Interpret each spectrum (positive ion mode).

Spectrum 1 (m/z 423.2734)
(67.0545 9) <C5H7+>
(81.0700 21) <C6H9+>
(84.0809 24)
(93.0698 32) <C7H9+>
(95.0855 36) <C7H11+>
(105.0698 22) <C8H9+>
(107.0856 24) <C8H11+>
(109.1013 17) <C8H13+>
(114.0914 9)
(119.0856 14) <C9H11+>
(121.1011 19) <C9H13+>
(128.0705 9)
(130.0863 26)
(131.0852 12) <C10H11+>
(133.1011 22) <C10H13+>
(135.1167 18) <C10H15+>
(145.1012 23) <C11H13+>
(147.1168 21) <C11H15+>
(149.1325 10) <C11H17+>
(157.1009 9) <C12H13+>
(159.1169 20) <C12H15+>
(161.1327 12) <C12H17+>
(173.1323 12) <C13H17+>
(175.1480 9) <C13H19+>
(187.1482 9) <C14H19+>
(199.1482 14) <C15H19+>
(201.1639 10) <C15H21+>
(213.1636 9) <C16H21+>
(305.2250 9) <C23H29+ (CH10O6 lost)>
(323.2373 14) <C23H31O+ (CH8O5 lost)>
(341.2481 26) <C23H33O2+ (CH6O4 lost)>
(351.2318 14) <C24H31O2+ (H8O4 lost)>
(369.2438 10) <C24H33O3+ (3 H2O lost)>
(405.2639 100) <C24H37O5+ (H2O lost)>
(405.3115 9)
(406.2676 10)
Result: Level 4: C24H39O6+. It comes off at 4.9 min.

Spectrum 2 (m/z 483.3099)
(81.0701 12) <C6H9+>
(93.0699 29) <C7H9+>
(95.0491 100) <C6H7O+>
(95.0855 36) <C7H11+>
(105.0700 29) <C8H9+>
(107.0855 28) <C8H11+>
(109.1012 13) <C8H13+>
(119.0856 36) <C9H11+>
(121.1009 20) <C9H13+>
(123.1170 10) <C9H15+>
(133.1010 24) <C10H13+>
(135.1165 22) <C10H15+>
(145.1013 43) <C11H13+>
(147.1172 56) <C11H15+>
(149.0963 12) <C10H13O+>
(149.1325 13) <C11H17+>
(157.1014 31) <C12H13+>
(159.1172 53) <C12H15+>
(161.1326 29) <C12H17+>
(163.1482 31) <C12H19+>
(171.1167 33) <C13H15+>
(173.1323 43) <C13H17+>
(175.1485 24) <C13H19+>
(177.1275 10) <C12H17O+>
(177.1633 25) <C13H21+>
(183.1164 11)
(185.1322 24)
(187.1483 36) <C14H19+>
(199.1481 13) <C15H19+>
(201.1266 13) <C14H17O+>
(203.1433 10) <C14H19O+>
(205.1591 41)
(215.1434 27) <C15H19O+>
(231.1380 13) <C15H19O2+>
(465.2996 27) <C30H41O4+ (H2O lost)>
(483.3107 71) <precursor>
Result: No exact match. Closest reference: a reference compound, CC1(C(=O)O)CCC2(C)CCC3(C)C(=C2C1)CC(=O)C1C2(C)CCC(=O)C(C)(C)C2CCC13C ([M+H]+ 469.3312), shifted by +13.9793 (+O -H2). Likely C30H42O5, observed as [M+H]+. Reads as CH2 oxidized to a carbonyl. Treat the relationship as a lead only. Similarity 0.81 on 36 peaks. It comes off at 4.9 min.

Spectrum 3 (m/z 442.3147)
(55.0548 3)
(60.0813 31) <C3H10N+>
(67.0546 6) <C5H7+>
(69.0703 6) <C5H9+>
(79.0544 3)
(81.0701 14) <C6H9+>
(83.0856 8) <C6H11+>
(85.0285 100) <C4H5O2+>
(93.0697 11) <C7H9+>
(95.0855 18) <C7H11+>
(97.1010 5) <C7H13+>
(105.0701 6) <C8H9+>
(107.0856 14) <C8H11+>
(109.1012 8) <C8H13+>
(111.0803 8) <C7H11O+>
(119.0859 10) <C9H11+>
(121.1011 30) <C9H13+>
(123.1170 3)
(131.0856 5) <C10H11+>
(133.1010 10) <C10H13+>
(135.1169 22) <C10H15+>
(144.1019 7) <C7H14NO2+>
(145.1014 6) <C11H13+>
(147.1171 7) <C11H15+>
(149.1329 7) <C11H17+>
(151.1120 9) <C10H15O+>
(159.1172 7) <C12H15+>
(161.1325 7) <C12H17+>
(163.1122 3)
(163.1481 6) <C12H19+>
(185.1329 3)
(227.1794 6) <C17H23+>
(245.1901 6)
(263.1998 23) <C17H27O2+ (C7H17NO4 lost)>
(347.2207 3)
(365.2323 8) <C21H33O5+ (C3H11NO lost)>
Result: Fragments are those of a acylcarnitine. Mass fits CAR 17:2;O2, C24H43NO6, as [M+H]+. The places of the oxygens and of any double bond are not determined. It comes off at 4.9 min.

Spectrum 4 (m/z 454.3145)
(60.0812 25) <C3H10N+>
(67.0545 10) <C5H7+>
(69.0700 5) <C5H9+>
(79.0542 4)
(81.0701 19) <C6H9+>
(83.0854 4) <C6H11+>
(85.0285 100) <C4H5O2+>
(91.0543 6) <C7H7+>
(93.0699 12) <C7H9+>
(95.0855 18) <C7H11+>
(105.0698 6) <C8H9+>
(107.0854 11) <C8H11+>
(109.1011 12) <C8H13+>
(111.0801 6) <C7H11O+>
(117.0698 4)
(119.0855 11) <C9H11+>
(121.1013 13) <C9H13+>
(131.0857 6) <C10H11+>
(133.1012 13) <C10H13+>
(135.0800 4)
(135.1169 8) <C10H15+>
(144.1020 8) <C7H14NO2+>
(145.1011 12) <C11H13+>
(147.1168 9) <C11H15+>
(149.0962 4)
(149.1321 7) <C11H17+>
(157.1009 4) <C12H13+>
(159.1171 13) <C12H15+>
(171.1163 5) <C13H15+>
(173.1327 10) <C13H17+>
(175.1481 5) <C13H19+>
(177.1270 5) <C12H17O+>
(187.1478 4)
(275.2002 12) <C18H27O2+ (C7H17NO4 lost)>
(377.2313 4) <C22H33O5+ (C3H11NO lost)>
(454.3152 82) <precursor>
Result: acylcarnitine; CAR 18:3;O2; C25H43NO6; [M+H]+. It comes off at 5.0 min.

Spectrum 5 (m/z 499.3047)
(81.0700 26) <C6H9+>
(93.0700 19) <C7H9+>
(95.0855 45) <C7H11+>
(105.0698 22) <C8H9+>
(107.0855 37) <C8H11+>
(109.1012 22) <C8H13+>
(119.0855 53) <C9H11+>
(121.1012 100) <C9H13+>
(133.1012 44) <C10H13+>
(135.0805 17) <C9H11O+>
(135.1166 21) <C10H15+>
(145.1012 41) <C11H13+>
(147.1167 42) <C11H15+>
(157.1017 18) <C12H13+>
(159.1168 73) <C12H15+>
(161.0960 23) <C11H13O+>
(161.1325 35) <C12H17+>
(171.1165 20) <C13H15+>
(173.1324 79) <C13H17+>
(175.1120 21) <C12H15O+>
(175.1479 37) <C13H19+>
(185.1323 20) <C14H17+>
(187.1481 53) <C14H19+>
(191.1431 64) <C13H19O+>
(197.1321 19) <C15H17+>
(199.1480 17) <C15H19+>
(201.1275 25) <C14H17O+>
(203.1436 25) <C14H19O+>
(215.1429 37) <C15H19O+>
(217.1587 29) <C15H21O+>
(219.1380 26) <C14H19O2+>
(425.2676 21) <C27H37O4+ (C3H6O2 lost)>
(435.2908 21) <C29H39O3+ (CH2O2 + H2O lost)>
(453.2994 18) <C29H41O4+ (CH2O2 lost)>
(463.2850 20) <C30H39O4+ (2 H2O lost)>
(481.2957 18) <C30H41O5+ (H2O lost)>
Result: Ion formula C30H43O6+; adduct and structure open. Class: Prenol lipids. It comes off at 5.0 min.

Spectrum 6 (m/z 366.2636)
(55.0547 5) <C4H7+>
(60.0812 6) <C3H10N+>
(62.0665 3)
(67.0547 5) <C5H7+>
(69.0703 23) <C5H9+>
(70.0654 13) <C4H8N+>
(72.0810 43) <C4H10N+>
(73.0849 3)
(79.0545 4) <C6H7+>
(81.0700 16) <C6H9+>
(85.0285 100) <C4H5O2+>
(91.9111 3)
(93.0700 15) <C7H9+>
(95.0855 18) <C7H11+>
(107.0853 12) <C8H11+>
(109.1012 22) <C8H13+>
(119.0854 6) <C9H11+>
(121.1011 17) <C9H13+>
(123.1170 23) <C9H15+>
(133.1005 5) <C10H13+>
(135.1165 6) <C10H15+>
(137.0963 6) <C9H13O+>
(138.9150 3)
(145.1008 5) <C11H13+>
(149.1321 6) <C11H17+>
(159.1172 4) <C12H15+>
(187.1468 6)
(240.0910 3)
(259.2039 5)
(307.1901 4) <C18H27O4+ (C3H9N lost)>
(332.2896 4)
(334.2384 7) <C20H32NO3+ (CH4O lost)>
(337.9058 4)
(348.2899 16)
(349.2914 13)
(366.2642 51) <precursor>
Result: Level 3: CAR 14:3 | C21H35NO4 | [M+H]+. It comes off at 5.0 min.

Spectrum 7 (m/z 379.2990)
(81.0702 9) <C6H9+>
(93.0704 9) <C7H9+>
(95.0856 19) <C7H11+>
(109.1012 17) <C8H13+>
(119.0856 18) <C9H11+>
(121.1014 10) <C9H13+>
(135.1168 8) <C10H15+>
(145.1013 7) <C11H13+>
(147.1163 5) <C11H15+>
(147.1539 5)
(149.1327 19) <C11H17+>
(157.1008 9) <C12H13+>
(159.1165 30) <C12H15+>
(161.1325 25) <C12H17+>
(169.1004 5) <C13H13+>
(171.1169 5) <C13H15+>
(173.1326 10) <C13H17+>
(175.1483 10) <C13H19+>
(183.1180 5)
(187.1489 6) <C14H19+ (C13H20O lost)>
(215.1801 5) <C16H23+ (C11H16O lost)>
(227.1788 5) <C17H23+ (C10H16O lost)>
(240.2187 5)
(305.2283 6)
(326.8235 5)
(361.2880 8) <C27H37+ (H2O lost)>
(379.2995 100) <precursor>
Result: Best ion formula, uncertain: C27H39O+. It comes off at 5.0 min.

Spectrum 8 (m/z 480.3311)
(56.9560 2)
(60.0813 22) <C3H10N+>
(67.0547 3)
(75.0264 6)
(81.0698 4) <C6H9+>
(85.0285 100) <C4H5O2+>
(91.9200 3)
(95.0855 5) <C7H11+>
(105.0701 3)
(107.0856 4) <C8H11+>
(109.1015 4)
(111.0431 3)
(121.1013 6) <C9H13+>
(123.0441 59) <C7H7O2+>
(126.0224 18)
(144.1022 4)
(145.1010 5) <C11H13+>
(159.1169 12) <C12H15+>
(185.1322 7) <C14H17+>
(192.8074 4)
(199.1479 4)
(209.1323 4) <C16H17+>
(215.1426 4)
(273.9611 4)
(319.2258 35) <C20H31O3+ (C7H15NO3 lost)>
(337.2523 5) <C24H33O+ (C3H13NO5 lost)>
(409.3038 4)
(421.2595 4) <C24H37O6+ (C3H9N lost)>
(427.3211 29)
(463.2769 4)
(480.3326 49) <precursor>
Result: Level 3: CAR 20:4;O2 | C27H45NO6 | [M+H]+. It comes off at 5.1 min.

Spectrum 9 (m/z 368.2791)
(55.0549 3) <C4H7+>
(60.0812 17) <C3H10N+>
(67.0546 2) <C5H7+>
(69.0702 43) <C5H9+>
(81.0702 4) <C6H9+>
(83.0857 5) <C6H11+>
(85.0285 100) <C4H5O2+>
(93.0701 3)
(95.0855 10) <C7H11+>
(97.1012 10) <C7H13+>
(105.0700 2) <C8H9+>
(107.0856 2)
(109.1011 15) <C8H13+>
(111.1172 3) <C8H15+>
(119.0857 5)
(121.1014 3) <C9H13+>
(123.1169 4) <C9H15+>
(125.0958 4)
(133.1011 5)
(137.0964 3)
(139.1114 4)
(144.1017 4) <C7H14NO2+>
(147.1170 3) <C11H15+>
(149.1326 5)
(151.1120 4)
(155.0858 2)
(171.0650 11)
(171.1170 2)
(189.1627 5)
(207.1748 3) <C14H23O+ (C7H15NO3 lost)>
(227.1282 3)
(241.1428 4)
(253.1433 3)
(311.2002 3)
(368.2812 59) <precursor>
Result: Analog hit: CAR 18:2 | [M+H]+ | delta -56.0626 | -C4H8. Formula C21H37NO4, [M+H]+. Likely change: C4H8 fewer (shorter chain). The formula is firmer than the structure. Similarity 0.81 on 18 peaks. It comes off at 5.1 min.

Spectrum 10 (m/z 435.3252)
(69.0701 9) <C5H9+>
(81.0701 25) <C6H9+>
(93.0700 14) <C7H9+>
(95.0855 48) <C7H11+>
(105.0698 14) <C8H9+>
(107.0856 34) <C8H11+>
(109.1013 38) <C8H13+>
(119.0855 29) <C9H11+>
(121.1012 30) <C9H13+>
(123.1166 17) <C9H15+>
(131.0854 11) <C10H11+>
(133.1011 37) <C10H13+>
(135.1168 20) <C10H15+>
(145.1012 30) <C11H13+>
(147.1167 31) <C11H15+>
(149.1325 20) <C11H17+>
(157.1013 17) <C12H13+>
(159.1169 41) <C12H15+>
(161.1328 22) <C12H17+>
(171.1167 22) <C13H15+>
(173.1325 35) <C13H17+>
(175.1483 18) <C13H19+>
(183.1169 9) <C14H15+>
(185.1329 17) <C14H17+>
(187.1481 31) <C14H19+>
(189.1635 19) <C14H21+>
(197.1324 9) <C15H17+>
(199.1483 18) <C15H19+>
(201.1636 28) <C15H21+>
(211.1479 11) <C16H19+>
(213.1639 13) <C16H21+>
(215.1792 19) <C16H23+>
(231.1371 9) <C15H19O2+>
(233.1535 14) <C15H21O2+>
(389.3215 10) <C29H41+ (CH2O2 lost)>
(435.3262 100) <precursor>
Result: Ion formula C30H43O2+; adduct and structure open. It comes off at 5.3 min.

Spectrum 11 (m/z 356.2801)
(55.0547 6) <C4H7+>
(60.0448 20) <C2H6NO+>
(60.0812 9) <C3H10N+>
(67.0545 9) <C5H7+>
(69.0702 7) <C5H9+>
(81.0700 20) <C6H9+>
(83.0856 10) <C6H11+>
(85.0285 61) <C4H5O2+>
(93.0699 6) <C7H9+>
(95.0854 21) <C7H11+>
(97.1011 14) <C7H13+>
(105.0697 5) <C8H9+>
(107.0854 7) <C8H11+>
(109.1011 14) <C8H13+>
(111.1168 3) <C8H15+>
(119.0854 5) <C9H11+>
(121.1010 11) <C9H13+>
(123.1169 5) <C9H15+>
(133.1010 6) <C10H13+>
(135.1167 9) <C10H15+>
(145.1010 4) <C11H13+>
(147.1169 8) <C11H15+>
(149.1324 5) <C11H17+>
(158.1543 3) <C9H20NO+ (C11H18O3 lost)>
(159.1168 6) <C12H15+ (C8H23NO4 lost)>
(161.1328 7) <C12H17+ (C8H21NO4 lost)>
(163.1482 3) <C12H19+ (C8H19NO4 lost)>
(173.1328 3) <C13H17+ (C7H21NO4 lost)>
(175.1482 3) <C13H19+ (C7H19NO4 lost)>
(177.1635 5) <C13H21+ (C7H17NO4 lost)>
(201.1643 3)
(215.1804 3)
(296.2577 6) <C18H34NO2+ (C2H4O2 lost)>
(297.2047 6) <C17H29O4+ (C3H9N lost)>
(314.2684 11) <C18H36NO3+ (C2H2O lost)>
(356.2793 100) <precursor>
Result: CAR 13:1, C20H37NO4, [M+H]+; acylcarnitine by its class-specific fragments. It comes off at 5.3 min.

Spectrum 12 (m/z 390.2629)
(60.0812 4) <C3H10N+>
(67.0545 4) <C5H7+>
(79.0544 2)
(81.0699 4) <C6H9+>
(85.0285 100) <C4H5O2+>
(91.0546 3)
(93.0699 2)
(95.0853 4)
(105.0702 3)
(109.1007 2)
(117.0699 3)
(119.0854 7) <C9H11+>
(121.1011 3)
(131.0852 7) <C10H11+>
(133.1013 4)
(135.1168 2)
(144.1022 3)
(145.1012 7) <C11H13+>
(157.1013 2)
(159.1169 7) <C12H15+>
(161.1329 4) <C12H17+>
(173.1328 3)
(183.0653 3)
(185.1327 4) <C14H17+>
(187.1481 11) <C14H19+>
(199.1476 3)
(201.1637 7) <C15H21+ (C8H15NO4 lost)>
(390.2643 24) <precursor>
Result: Ion formula C23H36NO4+; adduct and structure open. Class: Fatty Acyls. It comes off at 5.4 min.

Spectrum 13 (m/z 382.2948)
(55.0547 3) <C4H7+>
(60.0812 24) <C3H10N+>
(69.0702 63) <C5H9+>
(81.0700 6) <C6H9+>
(83.0857 7) <C6H11+>
(85.0285 100) <C4H5O2+>
(95.0854 5) <C7H11+>
(97.1012 7) <C7H13+>
(107.0855 2)
(109.1012 23) <C8H13+>
(111.1168 4) <C8H15+>
(121.1011 2) <C9H13+>
(123.1167 19) <C9H15+>
(139.1117 5)
(144.1019 7) <C7H14NO2+>
(147.1164 3) <C11H15+>
(153.1273 6)
(165.1273 3)
(171.0652 3)
(203.1792 5) <C15H23+ (C7H17NO4 lost)>
(241.1435 3)
(255.1587 4)
(267.1598 2)
(382.2951 76) <precursor>
Result: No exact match. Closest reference: CAR 18:2 ([M+H]+ 424.3421), shifted by -42.0470 (-C3H6). Formula C22H39NO4, [M+H]+. Suggests C3H6 fewer (shorter chain). The link is tentative. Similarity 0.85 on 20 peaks. It comes off at 5.4 min.

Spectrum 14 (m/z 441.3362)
(55.0547 11) <C4H7+>
(67.0545 12) <C5H7+>
(81.0701 28) <C6H9+>
(83.0493 30) <C5H7O+>
(85.0285 13)
(93.0699 23) <C7H9+>
(95.0855 41) <C7H11+>
(105.0699 17) <C8H9+>
(107.0855 43) <C8H11+>
(109.1012 100) <C8H13+>
(119.0856 31) <C9H11+>
(121.1011 28) <C9H13+>
(123.1167 17) <C9H15+>
(131.0853 12) <C10H11+>
(133.1012 32) <C10H13+>
(135.1168 36) <C10H15+>
(145.1011 20) <C11H13+>
(147.1168 30) <C11H15+>
(149.0961 32) <C10H13O+>
(149.1327 25) <C11H17+>
(159.1167 34) <C12H15+>
(161.1326 21) <C12H17+>
(163.1475 13) <C12H19+>
(165.0911 12)
(173.1328 16) <C13H17+>
(175.1483 34) <C13H19+>
(177.1631 14) <C13H21+>
(185.1324 13) <C14H17+>
(187.1479 16) <C14H19+>
(189.1637 23) <C14H21+>
(199.1483 17) <C15H19+>
(201.1639 16)
(203.1793 12)
(217.1589 29) <C15H21O+>
(423.3260 9) <C29H43O2+ (H2O lost)>
(441.3356 24) <precursor>
Result: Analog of Enoxolone (CC1(C(=O)O)CCC2(C)CCC3(C)C(=C2C1)CC(=O)C1C2(C)CCC(O)C(C)(C)C2CCC13C); mass difference -30.0106, -CH2O. That gives C29H44O3 ([M+H]+). The formula is firmer than the structure. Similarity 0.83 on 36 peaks. It comes off at 5.4 min.

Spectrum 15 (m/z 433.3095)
(81.0701 16) <C6H9+>
(93.0700 15) <C7H9+>
(95.0858 26) <C7H11+>
(107.0853 16) <C8H11+>
(109.1014 20) <C8H13+>
(119.0853 24) <C9H11+>
(121.1009 17) <C9H13+>
(131.0853 7) <C10H11+>
(133.1012 32) <C10H13+>
(135.1170 8) <C10H15+>
(137.0459 25)
(145.1013 22) <C11H13+>
(147.1167 22) <C11H15+>
(149.1325 7) <C11H17+>
(157.1013 16) <C12H13+>
(159.1174 24) <C12H15+>
(161.1326 17) <C12H17+>
(171.1168 14) <C13H15+>
(173.1327 17) <C13H17+>
(183.1167 18) <C14H15+>
(185.1325 54) <C14H17+>
(187.1478 27) <C14H19+>
(189.1635 8) <C14H21+>
(197.1322 13) <C15H17+>
(199.1478 40) <C15H19+>
(201.1635 36) <C15H21+>
(207.1381 5) <C13H19O2+>
(211.1481 6) <C16H19+>
(213.1639 17) <C16H21+>
(227.1795 7) <C17H23+>
(231.1379 18) <C15H19O2+>
(233.1537 20) <C15H21O2+>
(241.1948 6) <C18H25+ (C12H16O2 lost)>
(245.1532 7) <C16H21O2+ (C14H20 lost)>
(387.3029 14) <C29H39+ (CH2O2 lost)>
(433.3113 100) <precursor>
Result: Ion formula C30H41O2+; adduct and structure open. It comes off at 5.4 min.

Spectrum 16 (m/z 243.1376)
(67.0546 7) <C5H7+ (C11H12O2 lost)>
(81.0701 19) <C6H9+ (C10H10O2 lost)>
(87.0267 7)
(93.0698 6) <C7H9+ (C9H10O2 lost)>
(95.0859 7) <C7H11+ (C9H8O2 lost)>
(105.0697 5) <C8H9+ (C8H10O2 lost)>
(107.0853 5) <C8H11+ (C8H8O2 lost)>
(117.0696 4) <C9H9+ (C7H10O2 lost)>
(119.0856 5) <C9H11+ (C7H8O2 lost)>
(121.1012 7) <C9H13+ (C7H6O2 lost)>
(128.0705 6)
(131.0853 12) <C10H11+ (C6H8O2 lost)>
(133.1013 5) <C10H13+ (C6H6O2 lost)>
(135.1169 7) <C10H15+ (C6H4O2 lost)>
(142.0779 4)
(145.1009 6) <C11H13+ (C5H6O2 lost)>
(147.1170 5) <C11H15+ (C5H4O2 lost)>
(149.1317 6)
(155.0859 4)
(157.1015 27) <C12H13+ (C4H6O2 lost)>
(159.1167 12) <C12H15+ (C4H4O2 lost)>
(161.1328 4)
(169.1012 13) <C13H13+ (C3H6O2 lost)>
(171.1169 4)
(173.1325 15) <C13H17+ (C3H2O2 lost)>
(182.1085 15) <C14H14+•>
(183.1171 26) <C14H15+ (C2H4O2 lost)>
(185.0964 17) <C13H13O+ (C3H6O lost)>
(187.1480 13) <C14H19+ (C2O2 lost)>
(197.1323 100) <C15H17+ (CH2O2 lost)>
(198.1356 5)
(207.1172 12) <C16H15+ (2 H2O lost)>
(215.1426 7) <C15H19O+ (CO lost)>
(225.1287 5)
(225.1638 5)
(243.1382 76) <precursor>
Result: Ion formula C16H19O2+; adduct and structure open. It comes off at 5.4 min.

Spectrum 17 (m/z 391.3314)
(64.9753 4)
(72.0810 24) <C4H10N+>
(91.0540 5) <C7H7+>
(91.9533 4)
(95.0855 5) <C7H11+>
(109.1014 6) <C8H13+>
(114.0913 84) <C6H12NO+>
(115.0957 5)
(119.0850 5) <C9H11+>
(131.1178 100) <C6H15N2O+>
(145.1007 6) <C11H13+>
(147.1168 5) <C11H15+>
(187.1478 5) <C14H19+>
(332.2926 9)
(391.3365 34) <precursor>
Result: C24H43N2O2+; most likely C24H42N2O2 as [M+H]+. No structure assigned. It comes off at 5.5 min.

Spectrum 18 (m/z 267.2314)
(55.0547 4)
(67.0546 23) <C5H7+>
(69.0702 4) <C5H9+ (C12H22O2 lost)>
(71.0859 10) <C5H11+ (C12H20O2 lost)>
(75.0117 4)
(75.0272 4)
(81.0700 23) <C6H9+ (C11H22O2 lost)>
(83.0859 5) <C6H11+ (C11H20O2 lost)>
(95.0856 31) <C7H11+ (C10H20O2 lost)>
(99.0808 17) <C6H11O+ (C11H20O lost)>
(107.0853 6) <C8H11+ (C9H20O2 lost)>
(109.1011 100) <C8H13+ (C9H18O2 lost)>
(135.1167 5) <C10H15+ (C7H16O2 lost)>
(211.1484 5)
(225.7509 5)
(267.2331 18) <precursor>
Result: Best ion formula, uncertain: C17H31O2+. It comes off at 5.6 min.

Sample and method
Species: Mus musculus
Mass spectrometer: Q Exactive
Social defeat: SHC
Material: feces
Method: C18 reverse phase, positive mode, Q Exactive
Setting: normal light:dark cycle
Strain: C57BL/6N
Treatment: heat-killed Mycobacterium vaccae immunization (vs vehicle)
Latitude and longitude as deposited: 40.10 N, 107.25 W
Time: day 48
Data set: ONR Primary - Stool
